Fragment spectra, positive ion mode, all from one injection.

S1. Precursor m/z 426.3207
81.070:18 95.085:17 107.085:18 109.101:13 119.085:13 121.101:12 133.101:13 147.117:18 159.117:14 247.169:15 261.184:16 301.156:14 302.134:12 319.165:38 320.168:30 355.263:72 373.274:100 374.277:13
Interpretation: C24H44NO5+; most likely C24H40O5 as [M+NH4]+. No structure assigned. Class: Steroids and steroid derivatives. Confidence 0.94. RT = 266 s.
Possible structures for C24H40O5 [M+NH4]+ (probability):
cholic acid, CC(CCC(=O)O)C1CCC2C3C(O)CC4CC(O)CCC4(C)C3CC(O)C12C: 0.26
CC(CCC(=O)O)C1CC(O)C2C3CCC4CC(O)CCC4(C)C3C(O)CC12C: 0.06
CC(CCC(=O)O)C1C(O)CC2C3C(O)CC4CCCCC4(C)C3CC(O)C21C: 0.05
avicholic acid, CC(CCC(=O)O)C1C(O)CC2C3C(O)CC4CC(O)CCC4(C)C3CCC21C: 0.05
CC(CCC(=O)O)C1CCC2C3C(O)CC4CC(O)CCC4(C)C3C(O)CC12C: 0.03
other: 0.55
Peaks:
373.274 = C24H37O3+ (loss of 2 H2O + NH3)
355.263 = C24H35O2+ (loss of H9NO3)
159.117 = C12H15+
147.117 = C11H15+
133.101 = C10H13+
121.101 = C9H13+
119.085 = C9H11+
109.101 = C8H13+
107.085 = C8H11+
95.085 = C7H11+
81.070 = C6H9+

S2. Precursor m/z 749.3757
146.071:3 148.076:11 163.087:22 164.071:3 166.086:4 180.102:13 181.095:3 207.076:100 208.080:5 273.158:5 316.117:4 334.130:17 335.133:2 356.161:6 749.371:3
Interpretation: Unassigned. RT = 265 s

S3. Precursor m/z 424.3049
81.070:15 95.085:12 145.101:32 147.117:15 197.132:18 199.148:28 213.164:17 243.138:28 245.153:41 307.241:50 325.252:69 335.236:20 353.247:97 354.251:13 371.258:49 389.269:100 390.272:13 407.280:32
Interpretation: Composition C24H42NO5+; not identified further. Class: Steroids and steroid derivatives. Confidence 1.00. RT = 263 s.
Peaks:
407.280 = C24H39O5+ (loss of NH3)
389.269 = C24H37O4+ (loss of H2O + NH3)
371.258 = C24H35O3+ (loss of 2 H2O + NH3)
353.247 = C24H33O2+ (loss of H9NO3)
335.236 = C24H31O+ (loss of H11NO4)
325.252 = C23H33O+ (loss of CH9NO4)
307.241 = C23H31+ (loss of CH11NO5)
213.164 = C16H21+
199.148 = C15H19+
197.132 = C15H17+
147.117 = C11H15+
145.101 = C11H13+
95.085 = C7H11+
81.070 = C6H9+

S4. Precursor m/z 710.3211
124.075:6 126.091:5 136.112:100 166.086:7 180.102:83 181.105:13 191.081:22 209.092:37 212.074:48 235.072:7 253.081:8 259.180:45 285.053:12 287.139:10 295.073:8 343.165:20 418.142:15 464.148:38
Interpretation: Not annotated. RT = 265 s

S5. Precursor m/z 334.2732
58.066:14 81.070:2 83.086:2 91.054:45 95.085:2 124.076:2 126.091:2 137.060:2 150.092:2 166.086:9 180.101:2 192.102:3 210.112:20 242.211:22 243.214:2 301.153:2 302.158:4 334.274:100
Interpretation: C21H36NO2+; most likely C21H36NO2 as [M]+. No structure assigned. Class: Benzene and substituted derivatives. Confidence 0.92. RT = 267 s.
Possible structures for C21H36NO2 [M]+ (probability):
C[N+](C)(CCCCCCCCCCCC(=O)O)Cc1ccccc1 (in silico): 0.18
other: 0.82
Peaks:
334.274 = precursor
242.211 = C14H28NO2+ (loss of C7H8)
192.102 = C11H14NO2+ (loss of C10H22)
166.086 = C9H12NO2+ (loss of C12H24)
150.092 = C9H12NO+ (loss of C12H24O)
137.060 = C8H9O2+ (loss of C13H27N)
126.091 = C7H12NO+
95.085 = C7H11+
91.054 = C7H7+
83.086 = C6H11+
58.066 = C3H8N+

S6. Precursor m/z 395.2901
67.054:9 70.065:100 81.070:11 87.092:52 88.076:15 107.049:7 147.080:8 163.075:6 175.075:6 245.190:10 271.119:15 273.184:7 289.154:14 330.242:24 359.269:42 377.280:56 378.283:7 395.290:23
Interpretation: Composition C22H39N2O4+; not identified further. Confidence 0.99. RT = 268 s.
Peaks:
395.290 = precursor
377.280 = C22H37N2O3+ (loss of H2O)
359.269 = C22H35N2O2+ (loss of 2 H2O)
330.242 = C21H32NO2+ (loss of CH7NO2)
245.190 = C17H25O+ (loss of C5H14N2O3)
175.075 = C11H11O2+
163.075 = C10H11O2+
147.080 = C10H11O+
107.049 = C7H7O+
88.076 = C4H10NO+
87.092 = C4H11N2+
81.070 = C6H9+
70.065 = C4H8N+
67.054 = C5H7+

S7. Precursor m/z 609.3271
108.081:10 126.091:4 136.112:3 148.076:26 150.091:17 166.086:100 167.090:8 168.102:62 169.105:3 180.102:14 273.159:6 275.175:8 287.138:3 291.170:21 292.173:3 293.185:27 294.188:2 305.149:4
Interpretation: Composition C33H45N4O7+; not identified further. Class: Tetrapyrroles and derivatives. Confidence 0.96. RT = 269 s.
Peaks:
305.149 = C16H21N2O4+
293.185 = C16H25N2O3+
291.170 = C16H23N2O3+
275.175 = C16H23N2O2+
273.159 = C16H21N2O2+
180.102 = C10H14NO2+
168.102 = C9H14NO2+
166.086 = C9H12NO2+
150.091 = C9H12NO+
148.076 = C9H10NO+
108.081 = C7H10N+

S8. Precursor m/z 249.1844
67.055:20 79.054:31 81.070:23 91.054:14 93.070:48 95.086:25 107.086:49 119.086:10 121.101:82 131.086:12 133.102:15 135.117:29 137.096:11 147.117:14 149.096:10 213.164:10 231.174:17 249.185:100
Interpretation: Composition C16H25O2+; not identified further. Confidence 1.00. RT = 270 s.
Peaks:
249.185 = precursor
231.174 = C16H23O+ (loss of H2O)
213.164 = C16H21+ (loss of 2 H2O)
149.096 = C10H13O+ (loss of C6H12O)
147.117 = C11H15+ (loss of C5H10O2)
137.096 = C9H13O+ (loss of C7H12O)
135.117 = C10H15+ (loss of C6H10O2)
133.102 = C10H13+ (loss of C6H12O2)
131.086 = C10H11+ (loss of C6H14O2)
121.101 = C9H13+ (loss of C7H12O2)
119.086 = C9H11+ (loss of C7H14O2)
107.086 = C8H11+ (loss of C8H14O2)
95.086 = C7H11+ (loss of C9H14O2)
93.070 = C7H9+ (loss of C9H16O2)
91.054 = C7H7+ (loss of C9H18O2)
81.070 = C6H9+ (loss of C10H16O2)
79.054 = C6H7+ (loss of C10H18O2)
67.055 = C5H7+ (loss of C11H18O2)

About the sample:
Species: Homo sapiens
Acquired on: Q Exactive
Study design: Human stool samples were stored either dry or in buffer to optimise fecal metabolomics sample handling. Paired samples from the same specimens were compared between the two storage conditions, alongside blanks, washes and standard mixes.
Method: C18 RP UHPLC positive, Q Exactive
Material: stool
Treatment: stored dry (no buffer)
Study: Neurogerm Core buffer-stored samples.
Keywords: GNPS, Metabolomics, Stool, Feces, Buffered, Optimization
